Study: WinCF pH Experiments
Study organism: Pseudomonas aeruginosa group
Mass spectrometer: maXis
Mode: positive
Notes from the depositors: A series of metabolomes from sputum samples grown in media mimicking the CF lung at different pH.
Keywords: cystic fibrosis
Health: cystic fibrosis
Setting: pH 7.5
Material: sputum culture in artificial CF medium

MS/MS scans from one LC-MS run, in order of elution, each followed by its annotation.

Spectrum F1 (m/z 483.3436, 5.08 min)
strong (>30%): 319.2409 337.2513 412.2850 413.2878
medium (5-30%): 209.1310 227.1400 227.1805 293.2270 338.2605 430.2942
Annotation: [M+NH4]+ of C26H43NO6. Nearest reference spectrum glycocholic acid, C1CC(C(C)CCC(=O)NCC(=O)O)C2(C)C(O)CC3C(C(O)CC4CC(O)CCC43C)C12; the fit is partial, so an isomer is as likely.
Peak formulas, by exact mass: 209.1310 = C16H17+ | 227.1400 = C11H19N2O3+ | 227.1805 = C17H23+ | 319.2409 = C24H31+ | 337.2513 = C24H33O+ | 338.2605 = C24H34O+• | 412.2850 = C26H38NO3+ loss of H9NO3 | 430.2942 = C26H40NO4+ loss of 2 H2O + NH3

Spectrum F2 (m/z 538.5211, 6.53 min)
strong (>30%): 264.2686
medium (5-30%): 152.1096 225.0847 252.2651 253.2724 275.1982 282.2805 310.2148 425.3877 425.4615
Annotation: Level 3: Cer 18:1;O2/16:0 | C34H67NO3 | [M+H]+.
Peak formulas, by exact mass: 264.2686 = C18H34N+ | 282.2805 = C18H36NO+

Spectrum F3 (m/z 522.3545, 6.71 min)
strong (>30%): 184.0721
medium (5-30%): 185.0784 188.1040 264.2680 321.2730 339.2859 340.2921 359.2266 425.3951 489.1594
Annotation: [M+H]+ of LPC 18:1, C26H52NO7P (rule-based lipid annotation).
Peak formulas, by exact mass: 264.2680 = C18H34N+

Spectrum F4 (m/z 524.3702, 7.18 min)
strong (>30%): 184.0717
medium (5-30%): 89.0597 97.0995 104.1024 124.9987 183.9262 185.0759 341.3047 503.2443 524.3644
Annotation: The ion is C26H55NO7P+. Likely class: Glycerophospholipids.
Peak formulas, by exact mass: 124.9987 = C2H6O4P+ | 341.3047 = C21H41O3+ | 524.3644 = C26H55NO7P+ precursor

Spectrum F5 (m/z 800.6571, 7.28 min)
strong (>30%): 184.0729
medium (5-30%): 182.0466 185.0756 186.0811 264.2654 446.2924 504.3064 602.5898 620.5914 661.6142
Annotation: [M+H]+ of PC O-38:2, C46H90NO7P (rule-based lipid annotation).
Peak formulas, by exact mass: 504.3064 = C25H47NO7P+ | 661.6142 = C43H81O4+

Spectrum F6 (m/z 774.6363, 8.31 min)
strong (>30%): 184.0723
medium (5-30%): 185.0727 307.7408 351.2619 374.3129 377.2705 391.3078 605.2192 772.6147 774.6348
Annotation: ether phosphatidylcholine; PC O-36:1; C44H88NO7P; [M+H]+.

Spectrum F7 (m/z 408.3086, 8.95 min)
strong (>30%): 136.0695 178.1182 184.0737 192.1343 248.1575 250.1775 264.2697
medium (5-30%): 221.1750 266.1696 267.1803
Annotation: Unknown.

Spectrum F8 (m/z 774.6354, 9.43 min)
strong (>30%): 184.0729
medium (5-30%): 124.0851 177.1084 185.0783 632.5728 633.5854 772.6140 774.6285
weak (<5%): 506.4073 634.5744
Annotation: Level 3: PC O-36:1 | C44H88NO7P | [M+H]+.
Peak formulas, by exact mass: 632.5728 = C37H79NO4P+ | 634.5744 = C40H76NO4+ | 774.6285 = C44H89NO7P+ precursor

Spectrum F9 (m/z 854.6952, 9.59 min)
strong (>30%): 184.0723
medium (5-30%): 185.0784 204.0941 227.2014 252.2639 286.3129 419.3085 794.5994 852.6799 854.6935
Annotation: Lipid: PC O-42:3 (C50H96NO7P, [M+H]+).
Peak formulas, by exact mass: 227.2014 = C14H27O2+ | 854.6935 = C50H97NO7P+ precursor

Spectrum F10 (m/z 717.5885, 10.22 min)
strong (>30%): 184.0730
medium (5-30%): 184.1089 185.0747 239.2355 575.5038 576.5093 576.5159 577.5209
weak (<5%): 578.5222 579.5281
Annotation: sphingomyelin; SM 35:1;O2; C40H81N2O6P; [M+H]+.
Peak formulas, by exact mass: 184.1089 = C6H19NO3P+ | 239.2355 = C16H31O+ | 576.5093 = C33H71NO4P+

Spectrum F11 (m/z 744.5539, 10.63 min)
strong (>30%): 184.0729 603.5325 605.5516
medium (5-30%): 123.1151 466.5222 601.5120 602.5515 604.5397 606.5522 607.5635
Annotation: The ion is C41H79NO8P+. Likely class: Glycerophospholipids.
Peak formulas, by exact mass: 602.5515 = C39H72NO3+ | 603.5325 = C39H71O4+ | 604.5397 = C35H75NO4P+ | 605.5516 = C39H73O4+ | 607.5635 = C39H75O4+

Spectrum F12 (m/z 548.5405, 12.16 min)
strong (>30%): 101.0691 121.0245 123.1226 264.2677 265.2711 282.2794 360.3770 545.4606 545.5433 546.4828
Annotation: Lipid: Cer 18:1;O2/18:0 (C36H71NO3, [M+H-H2O]+). Double-bond positions are not determined.
Peak formulas, by exact mass: 264.2677 = C18H34N+ | 282.2794 = C18H36NO+

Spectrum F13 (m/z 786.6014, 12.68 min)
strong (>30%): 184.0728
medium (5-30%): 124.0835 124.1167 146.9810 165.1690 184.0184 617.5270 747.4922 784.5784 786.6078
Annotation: The ion is C44H85NO8P+. Likely class: Glycerophospholipids.

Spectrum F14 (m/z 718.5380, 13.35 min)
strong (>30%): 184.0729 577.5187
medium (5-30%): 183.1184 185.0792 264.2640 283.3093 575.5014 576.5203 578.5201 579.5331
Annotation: The ion is C39H77NO8P+. Likely class: Glycerophospholipids.
Peak formulas, by exact mass: 575.5014 = C37H67O4+ | 577.5187 = C37H69O4+ | 579.5331 = C37H71O4+
